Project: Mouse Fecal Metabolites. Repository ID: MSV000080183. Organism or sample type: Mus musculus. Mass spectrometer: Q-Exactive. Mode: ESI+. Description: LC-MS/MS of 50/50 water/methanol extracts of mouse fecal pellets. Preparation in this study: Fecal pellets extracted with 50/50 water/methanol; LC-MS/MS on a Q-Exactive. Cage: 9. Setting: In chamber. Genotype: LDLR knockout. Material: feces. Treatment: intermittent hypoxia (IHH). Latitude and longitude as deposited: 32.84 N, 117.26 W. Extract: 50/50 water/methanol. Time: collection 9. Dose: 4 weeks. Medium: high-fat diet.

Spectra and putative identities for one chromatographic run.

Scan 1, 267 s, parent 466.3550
81.070|0.09 "C6H9+"; 95.085|0.12 "C7H11+"; 107.085|0.08 "C8H11+"; 109.101|0.07 "C8H13+"; 145.102|0.09 "C11H13+"; 147.117|0.08 "C11H15+"; 159.119|0.08; 206.081|0.09 "C11H12NO3+"; 269.194|0.07; 343.133|0.06; 344.172|0.07; 355.262|0.06 "C24H35O2+"; 377.284|0.06 "C27H37O+"; 395.294|0.33 "C27H39O2+"; 396.298|0.13; 413.305|1.00 "C27H41O3+"; 414.308|0.37; 466.361|0.10
ID: Likely formula C27H44O5 ([M+NH4]+, ion C27H48NO5+). Class: Steroids and steroid derivatives. (p = 0.92).
Ranked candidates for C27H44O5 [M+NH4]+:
- CC(=CCCC(C)C1CCC2C3C(O)CC4CC(O)CCC4(C)C3CC(O)C12C)C(=O)O 31%
- C=CCC1C(O)C2C(CC(O)C3(C)C(C(C)CCC(=O)O)CCC23)C2(C)CCC(O)CC12 7%
- something else 62%

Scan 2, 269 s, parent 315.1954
60.045|0.28; 81.070|0.13 "C6H9+"; 95.085|0.15 "C7H11+"; 107.085|0.10 "C8H11+"; 109.101|0.13 "C8H13+"; 121.101|0.11 "C9H13+"; 147.080|0.11 "C10H11O+"; 149.096|0.12 "C10H13O+"; 159.117|0.09 "C12H15+"; 161.096|0.13 "C11H13O+"; 180.102|0.24; 213.127|0.18 "C15H17O+"; 251.179|0.16 "C19H23+"; 253.195|0.14 "C19H25+"; 269.189|0.29 "C19H25O+"; 271.209|0.10; 280.263|0.10; 315.195|1.00 "C20H27O3+ precursor"
ID: Composition C20H27O3+; not identified further. (p = 1.00)

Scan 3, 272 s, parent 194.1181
58.066|0.18 "C3H8N+"; 67.055|0.04 "C5H7+"; 81.070|0.07 "C6H9+"; 93.070|0.07 "C7H9+"; 95.086|0.04 "C7H11+"; 107.050|0.04 "C7H7O+"; 107.087|0.04 "C8H11+"; 113.964|0.08; 131.087|0.02; 131.976|0.05; 133.103|0.04; 135.044|0.58 "C8H7O2+"; 135.117|0.09 "C10H15+"; 136.049|0.06; 149.062|0.02; 172.979|0.03; 177.129|0.02; 194.118|1.00 "C11H16NO2+ precursor"
ID: Composition C11H16NO2+; not identified further. (p = 1.00).
Ranked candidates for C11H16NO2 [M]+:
- (4-carboxyphenyl)methyl-trimethylazanium, C[N+](C)(C)Cc1ccc(C(=O)O)cc1 30%
- something else 70%

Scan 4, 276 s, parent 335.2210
81.070|0.41 "C6H9+"; 95.085|0.48 "C7H11+"; 107.086|0.39 "C8H11+"; 109.101|0.45 "C8H13+"; 119.086|0.35 "C9H11+"; 121.101|0.66 "C9H13+"; 133.101|0.37 "C10H13+"; 145.101|0.71 "C11H13+"; 147.117|0.59 "C11H15+"; 159.117|0.34 "C12H15+"; 163.112|0.86 "C11H15O+"; 180.104|0.34; 181.122|0.47 "C11H17O2+"; 253.195|0.50 "C19H25+"; 271.205|1.00 "C19H27O+"; 289.216|0.69 "C19H29O2+"; 299.200|0.50 "C20H27O2+"; 317.210|0.53 "C20H29O3+"
ID: Likely formula C20H30O4 ([M+H]+, ion C20H31O4+). (p = 0.96).
Ranked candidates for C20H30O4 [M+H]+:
- C=CC1(C)CC(O)C2(CCC3C(C)(C(=O)O)CCCC3(C)C2=O)C1 14%
- CC1(C(=O)O)CCCC2(C)C3CCC4CC3(CCC12)CC4C(=O)O 6%
- CC(C)C1=CC23CCC4C(C)(C(=O)O)CCCC4(C)C2CC1OO3 5%
- CC1C(=O)C23CCC4C(C)(C(=O)O)CCCC4(C)C2(O)CCC1C3 4%
- Agathic acid, C=C1CCC2C(C)(C(=O)O)CCCC2(C)C1CCC(C)=CC(=O)O 3%
- something else 68%

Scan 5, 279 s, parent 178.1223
58.066|0.23 "C3H8N+"; 81.071|0.02; 88.021|0.08; 91.054|0.14 "C7H7+"; 95.086|0.03 "C7H11+"; 119.049|0.54 "C8H7O+"; 120.054|0.04; 133.102|0.02; 137.098|0.03; 155.977|0.05; 178.123|1.00 "C11H16NO+ precursor"
ID: Composition C11H16NO+; not identified further. (p = 1.00).
Ranked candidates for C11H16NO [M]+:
- (3-formylphenyl)methyl-trimethylazanium, C[N+](C)(C)Cc1cccc(C=O)c1 28%
- (2-formylphenyl)methyl-trimethylazanium, C[N+](C)(C)Cc1ccccc1C=O 27%
- trimethyl(phenacyl)azanium, C[N+](C)(C)CC(=O)c1ccccc1 16%
- (4-formylphenyl)methyl-trimethylazanium, C[N+](C)(C)Cc1ccc(C=O)cc1 4%
- something else 25%

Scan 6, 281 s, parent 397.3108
81.070|0.95 "C6H9+"; 93.070|0.31 "C7H9+"; 95.085|0.56 "C7H11+"; 97.101|0.25 "C7H13+"; 105.070|0.39 "C8H9+"; 107.085|0.35 "C8H11+"; 109.101|0.42 "C8H13+"; 119.086|0.28 "C9H11+"; 121.101|0.30 "C9H13+"; 123.118|0.32; 133.101|0.44 "C10H13+"; 145.101|0.80 "C11H13+"; 147.117|0.49 "C11H15+"; 159.117|0.87 "C12H15+"; 161.133|0.35 "C12H17+"; 173.132|0.30 "C13H17+"; 199.148|0.25 "C15H19+"; 397.310|1.00 "C27H41O2+ precursor"
ID: Composition C27H41O2+; not identified further. Class: Steroids and steroid derivatives. (p = 1.00)

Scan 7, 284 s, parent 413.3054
81.070|0.45 "C6H9+"; 95.085|0.54 "C7H11+"; 107.086|0.38 "C8H11+"; 109.101|0.35 "C8H13+"; 119.086|0.71 "C9H11+"; 121.101|0.35 "C9H13+"; 133.101|0.30 "C10H13+"; 135.117|0.35 "C10H15+"; 145.101|0.35 "C11H13+"; 147.117|0.41 "C11H15+"; 159.117|0.59 "C12H15+"; 161.132|0.49 "C12H17+"; 173.060|0.28; 173.132|0.31 "C13H17+"; 367.299|0.28 "C26H39O+"; 377.284|0.38 "C27H37O+"; 395.294|1.00 "C27H39O2+"; 396.297|0.38
ID: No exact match. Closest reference: Asiatic Acid, CC1CCC2(C(=O)O)CCC3(C)C(=CCC4C5(C)CC(O)C(O)C(C)(CO)C5CCC43C)C2C1C ([M+H-H2O]+ 471.3469), shifted by -58.0419 (-C3H6O). Ion formula C27H41O3+. The formula is firmer than the structure.

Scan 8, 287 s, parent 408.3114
109.101|0.07 "C8H13+"; 145.101|0.40 "C11H13+"; 147.117|0.07 "C11H15+"; 149.132|0.16 "C11H17+"; 199.148|0.08 "C15H19+"; 201.164|0.08 "C15H21+"; 213.164|0.08 "C16H21+"; 215.179|0.11 "C16H23+"; 309.257|1.00 "C23H33+"; 310.260|0.31; 319.241|0.08; 337.252|0.26 "C24H33O+"; 338.255|0.08; 355.263|0.79 "C24H35O2+"; 356.266|0.26; 373.273|0.73 "C24H37O3+"; 374.277|0.25; 391.284|0.21 "C24H39O4+"
ID: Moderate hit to 12-Ketolithocholic acid, CC(CCC(=O)O)C1CCC2C3CCC4CC(O)CCC4(C)C3CC(=O)C12C; C24H38O4 as [M+NH4]+. The formula is firmer than the structure.

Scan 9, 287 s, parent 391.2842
95.085|0.09 "C7H11+"; 107.085|0.10 "C8H11+"; 109.101|0.10 "C8H13+"; 145.101|0.61 "C11H13+"; 147.117|0.12 "C11H15+"; 149.132|0.23 "C11H17+"; 159.117|0.09 "C12H15+"; 199.148|0.12 "C15H19+"; 201.164|0.12 "C15H21+"; 213.164|0.10 "C16H21+"; 215.179|0.14 "C16H23+"; 309.257|1.00 "C23H33+"; 310.260|0.32; 337.252|0.22 "C24H33O+"; 355.263|0.59 "C24H35O2+"; 356.266|0.20; 373.273|0.26 "C24H37O3+"; 374.277|0.09
ID: 12-Ketolithocholic acid, C24H38O4, [M+H]+, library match (level 2). SMILES CC(CCC(=O)O)C1CCC2C3CCC4CC(O)CCC4(C)C3CC(=O)C12C. Compound class: Lipids and lipid-like molecules / Steroids and steroid derivatives. Co-elutes with 8, which gives this ion as a fragment: possibly formed in the source.

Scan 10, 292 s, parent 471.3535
59.061|1.00 "C2H7N2+"; 81.070|0.18 "C6H9+"; 95.085|0.27 "C7H11+"; 107.086|0.22 "C8H11+"; 109.101|0.24 "C8H13+"; 119.086|0.14 "C9H11+"; 121.101|0.21 "C9H13+"; 123.117|0.14 "C9H15+"; 133.101|0.16 "C10H13+"; 135.117|0.17 "C10H15+"; 145.101|0.15 "C11H13+"; 147.117|0.14 "C11H15+"; 149.133|0.15 "C11H17+"; 159.117|0.14 "C12H15+"; 161.132|0.12 "C12H17+"; 173.133|0.15 "C13H17+"; 177.164|0.12 "C13H21+"; 215.179|0.14 "C16H23+"
ID: The ion is best explained as C30H45F2N2+.

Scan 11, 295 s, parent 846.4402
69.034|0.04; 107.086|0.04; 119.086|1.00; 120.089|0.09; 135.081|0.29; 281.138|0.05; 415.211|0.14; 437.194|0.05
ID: Not annotated.

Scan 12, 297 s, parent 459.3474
60.045|0.26; 81.070|0.20 "C6H9+"; 95.085|0.18 "C7H11+"; 106.050|0.12; 107.086|0.12 "C8H11+"; 109.101|0.18 "C8H13+"; 119.086|0.70 "C9H11+"; 121.101|0.10 "C9H13+"; 123.117|0.10 "C9H15+"; 135.081|0.17 "C9H11O+"; 135.117|0.11 "C10H15+"; 149.096|1.00 "C10H13O+"; 150.100|0.12; 157.061|0.14; 165.091|0.55 "C10H13O2+"; 175.072|0.10; 193.082|0.15; 232.093|0.17
ID: Composition C29H47O4+; not identified further. (p = 0.97)
